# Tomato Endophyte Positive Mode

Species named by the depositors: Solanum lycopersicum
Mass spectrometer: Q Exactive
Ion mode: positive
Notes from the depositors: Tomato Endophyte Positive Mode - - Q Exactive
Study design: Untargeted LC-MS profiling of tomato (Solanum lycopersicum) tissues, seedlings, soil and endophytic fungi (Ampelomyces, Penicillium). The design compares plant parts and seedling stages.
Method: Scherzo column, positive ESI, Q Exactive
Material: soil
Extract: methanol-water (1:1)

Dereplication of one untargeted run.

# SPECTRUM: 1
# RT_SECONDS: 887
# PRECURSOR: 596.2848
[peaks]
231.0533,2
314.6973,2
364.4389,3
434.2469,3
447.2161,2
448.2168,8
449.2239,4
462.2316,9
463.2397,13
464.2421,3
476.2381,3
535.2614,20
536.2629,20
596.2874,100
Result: Unknown.

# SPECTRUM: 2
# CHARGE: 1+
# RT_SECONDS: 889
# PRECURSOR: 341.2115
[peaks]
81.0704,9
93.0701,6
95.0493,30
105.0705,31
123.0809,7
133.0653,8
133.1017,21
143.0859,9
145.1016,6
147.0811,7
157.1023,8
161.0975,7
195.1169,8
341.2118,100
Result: Ion formula C22H29O3+; adduct and structure open. Estimated probability 1.00.
Peak assignments: 81.0704 = C6H9+; 93.0701 = C7H9+; 95.0493 = C6H7O+; 105.0705 = C8H9+; 123.0809 = C8H11O+; 133.0653 = C9H9O+; 133.1017 = C10H13+; 143.0859 = C11H11+; 145.1016 = C11H13+; 147.0811 = C10H11O+; 157.1023 = C12H13+; 195.1169 = C15H15+; 341.2118 = C22H29O3+ precursor

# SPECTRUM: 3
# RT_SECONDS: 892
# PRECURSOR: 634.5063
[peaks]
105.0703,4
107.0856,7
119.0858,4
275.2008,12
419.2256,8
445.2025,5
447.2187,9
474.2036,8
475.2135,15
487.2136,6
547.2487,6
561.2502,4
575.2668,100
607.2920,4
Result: No annotation.

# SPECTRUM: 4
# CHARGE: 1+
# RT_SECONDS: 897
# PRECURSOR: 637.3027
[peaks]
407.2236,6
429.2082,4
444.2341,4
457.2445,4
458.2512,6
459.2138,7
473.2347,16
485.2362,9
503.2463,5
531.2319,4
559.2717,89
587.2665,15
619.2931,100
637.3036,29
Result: Ion C37H41N4O6+, likely [M+H]+ of C37H40N4O6; structure open. Class: Tetrapyrroles and derivatives. Estimated probability 0.96.
Peak assignments: 444.2341 = C32H30NO+; 559.2717 = C35H35N4O3+; 587.2665 = C36H35N4O4+; 619.2931 = C37H39N4O5+; 637.3036 = C37H41N4O6+ precursor

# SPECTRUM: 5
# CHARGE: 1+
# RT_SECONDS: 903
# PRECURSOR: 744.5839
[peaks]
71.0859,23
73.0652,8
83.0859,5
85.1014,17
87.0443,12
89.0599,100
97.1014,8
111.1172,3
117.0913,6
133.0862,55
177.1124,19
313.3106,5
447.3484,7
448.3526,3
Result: Ion C38H82NO12+, likely [M+NH4]+ of C38H78O12; structure open. Class: Organooxygen compounds. Estimated probability 0.97.
Candidates for C38H78O12 [M+NH4]+, with the chance of each: CCCCCCCCCCCCCCCCOCCOCCOCCOCCOCCOCCOCCOCCOCCOCCOCCO (44%); other (56%)
Peak assignments: 71.0859 = C5H11+; 73.0652 = C4H9O+; 83.0859 = C6H11+; 85.1014 = C6H13+; 87.0443 = C4H7O2+; 89.0599 = C4H9O2+; 97.1014 = C7H13+; 117.0913 = C6H13O2+; 133.0862 = C6H13O3+; 177.1124 = C8H17O4+; 313.3106 = C20H41O2+

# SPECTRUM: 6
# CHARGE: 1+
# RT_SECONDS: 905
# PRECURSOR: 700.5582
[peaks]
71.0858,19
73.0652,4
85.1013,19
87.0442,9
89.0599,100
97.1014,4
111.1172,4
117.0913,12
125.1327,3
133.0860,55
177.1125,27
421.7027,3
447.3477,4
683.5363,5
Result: Ion C36H78NO11+, likely [M+NH4]+ of C36H74O11; structure open. Class: Organooxygen compounds. Estimated probability 0.95.
Candidates for C36H74O11 [M+NH4]+, with the chance of each: CCCCCCCCCCCCCCCCOCCOCCOCCOCCOCCOCCOCCOCCOCCOCCO (50%); other (50%)
Peak assignments: 71.0858 = C5H11+; 73.0652 = C4H9O+; 85.1013 = C6H13+; 87.0442 = C4H7O2+; 89.0599 = C4H9O2+; 111.1172 = C8H15+; 117.0913 = C6H13O2+; 133.0860 = C6H13O3+; 177.1125 = C8H17O4+

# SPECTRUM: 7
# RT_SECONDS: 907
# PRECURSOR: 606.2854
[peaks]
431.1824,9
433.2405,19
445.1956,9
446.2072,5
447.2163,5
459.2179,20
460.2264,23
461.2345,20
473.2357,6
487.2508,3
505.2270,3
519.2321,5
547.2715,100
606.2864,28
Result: No confident match or formula.

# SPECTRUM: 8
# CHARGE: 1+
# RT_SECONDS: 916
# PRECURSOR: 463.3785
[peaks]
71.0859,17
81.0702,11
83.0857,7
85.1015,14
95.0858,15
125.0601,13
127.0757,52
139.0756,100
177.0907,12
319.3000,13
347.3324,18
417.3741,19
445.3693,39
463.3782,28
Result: Ion formula C29H51O4+; adduct and structure open. Estimated probability 0.98.
Peak assignments: 71.0859 = C5H11+; 81.0702 = C6H9+; 83.0857 = C6H11+; 85.1015 = C6H13+; 95.0858 = C7H11+; 125.0601 = C7H9O2+; 127.0757 = C7H11O2+; 139.0756 = C8H11O2+; 177.0907 = C11H13O2+; 319.3000 = C22H39O+; 347.3324 = C24H43O+; 417.3741 = C28H49O2+; 445.3693 = C29H49O3+; 463.3782 = C29H51O4+ precursor

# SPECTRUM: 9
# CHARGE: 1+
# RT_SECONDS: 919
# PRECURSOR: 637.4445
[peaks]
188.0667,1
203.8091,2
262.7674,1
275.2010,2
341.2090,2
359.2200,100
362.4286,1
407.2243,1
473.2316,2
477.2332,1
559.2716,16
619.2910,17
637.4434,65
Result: Unknown.

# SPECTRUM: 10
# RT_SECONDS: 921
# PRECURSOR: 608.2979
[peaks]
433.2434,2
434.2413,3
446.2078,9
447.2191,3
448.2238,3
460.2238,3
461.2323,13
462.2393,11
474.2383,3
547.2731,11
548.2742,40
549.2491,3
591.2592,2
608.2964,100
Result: Unknown.

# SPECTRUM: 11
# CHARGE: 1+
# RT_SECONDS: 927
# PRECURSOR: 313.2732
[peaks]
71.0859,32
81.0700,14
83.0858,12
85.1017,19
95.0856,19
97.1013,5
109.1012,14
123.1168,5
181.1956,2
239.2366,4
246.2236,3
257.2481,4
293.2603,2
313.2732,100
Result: Ion formula C19H37O3+; adduct and structure open. Class: Glycerolipids. Estimated probability 1.00.
Peak assignments: 71.0859 = C5H11+; 81.0700 = C6H9+; 83.0858 = C6H11+; 85.1017 = C6H13+; 95.0856 = C7H11+; 97.1013 = C7H13+; 109.1012 = C8H13+; 123.1168 = C9H15+; 181.1956 = C13H25+; 239.2366 = C16H31O+; 257.2481 = C16H33O2+; 313.2732 = C19H37O3+ precursor

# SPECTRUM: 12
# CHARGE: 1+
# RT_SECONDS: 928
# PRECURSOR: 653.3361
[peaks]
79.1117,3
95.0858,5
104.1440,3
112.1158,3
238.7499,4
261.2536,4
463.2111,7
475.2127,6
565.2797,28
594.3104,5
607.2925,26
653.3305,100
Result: Unassigned.

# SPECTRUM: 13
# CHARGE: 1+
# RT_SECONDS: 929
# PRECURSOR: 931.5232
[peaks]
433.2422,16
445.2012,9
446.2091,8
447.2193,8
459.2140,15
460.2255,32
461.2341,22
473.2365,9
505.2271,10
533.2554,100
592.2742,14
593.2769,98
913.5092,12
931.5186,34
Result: No annotation.

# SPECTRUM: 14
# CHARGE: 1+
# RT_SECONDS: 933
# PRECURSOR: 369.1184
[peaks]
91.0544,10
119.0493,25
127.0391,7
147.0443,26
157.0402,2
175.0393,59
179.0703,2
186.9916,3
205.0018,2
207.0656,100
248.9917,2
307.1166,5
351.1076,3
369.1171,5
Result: Ion formula C17H21O9+; adduct and structure open. Class: Cinnamic acids and derivatives. Estimated probability 1.00.
Peak assignments: 91.0544 = C7H7+; 119.0493 = C8H7O+; 127.0391 = C6H7O3+; 147.0443 = C9H7O2+; 175.0393 = C10H7O3+; 207.0656 = C11H11O4+; 369.1171 = C17H21O9+ precursor

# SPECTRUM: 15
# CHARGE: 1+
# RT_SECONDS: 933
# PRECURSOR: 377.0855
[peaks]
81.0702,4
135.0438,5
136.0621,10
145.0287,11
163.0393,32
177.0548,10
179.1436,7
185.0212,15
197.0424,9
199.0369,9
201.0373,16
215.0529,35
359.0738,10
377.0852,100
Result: Chlorogenic Acid, O=C(C=Cc1ccc(O)c(O)c1)OC1CC(O)(C(=O)O)CC(O)C1O or a close isomer (C16H18O9, [M+Na]+). Estimated probability 0.98.
Peak assignments: 81.0702 = C6H9+; 135.0438 = C8H7O2+; 145.0287 = C9H5O2+; 163.0393 = C9H7O3+; 177.0548 = C10H9O3+; 185.0212 = C9H6NaO3+; 197.0424 = C7H10NaO5+; 199.0369 = C10H8NaO3+; 201.0373 = C6H10NaO6+; 215.0529 = C7H12NaO6+; 359.0738 = C16H16NaO8+; 377.0852 = C16H18NaO9+ precursor

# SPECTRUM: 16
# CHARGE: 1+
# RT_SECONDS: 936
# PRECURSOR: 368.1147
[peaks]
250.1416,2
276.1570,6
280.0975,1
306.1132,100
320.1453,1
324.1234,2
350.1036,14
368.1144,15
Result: Not annotated.

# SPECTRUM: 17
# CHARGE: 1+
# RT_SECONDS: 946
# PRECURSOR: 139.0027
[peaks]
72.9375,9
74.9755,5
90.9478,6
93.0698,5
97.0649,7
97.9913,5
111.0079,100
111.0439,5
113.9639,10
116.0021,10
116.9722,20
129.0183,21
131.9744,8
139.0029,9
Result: Ion formula C6H3O4+; adduct and structure open. Estimated probability 0.96.
Candidates for C6H6O6 [M+H-2H2O]+, with the chance of each: Aconitic acid, O=C(O)C=C(CC(=O)O)C(=O)O (30%); 2,4-dioxohexanedioic acid, O=C(O)CC(=O)CC(=O)C(=O)O (in silico) (3%); other (67%)
Peak assignments: 111.0079 = C5H3O3+; 139.0029 = C6H3O4+ precursor

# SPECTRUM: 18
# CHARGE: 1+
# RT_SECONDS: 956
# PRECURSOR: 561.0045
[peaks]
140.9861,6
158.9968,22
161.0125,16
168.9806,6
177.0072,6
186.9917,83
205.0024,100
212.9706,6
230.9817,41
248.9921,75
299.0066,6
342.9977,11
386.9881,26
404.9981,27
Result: No confident match or formula.

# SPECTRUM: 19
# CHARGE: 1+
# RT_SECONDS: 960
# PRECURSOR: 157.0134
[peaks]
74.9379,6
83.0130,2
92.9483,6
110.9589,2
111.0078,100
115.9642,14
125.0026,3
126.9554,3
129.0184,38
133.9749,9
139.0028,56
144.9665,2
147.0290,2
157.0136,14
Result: Ion formula C6H5O5+; adduct and structure open. Another ion of the same compound would help confirm this. Estimated probability 0.94.
Peak assignments: 111.0078 = C5H3O3+; 129.0184 = C5H5O4+; 157.0136 = C6H5O5+ precursor
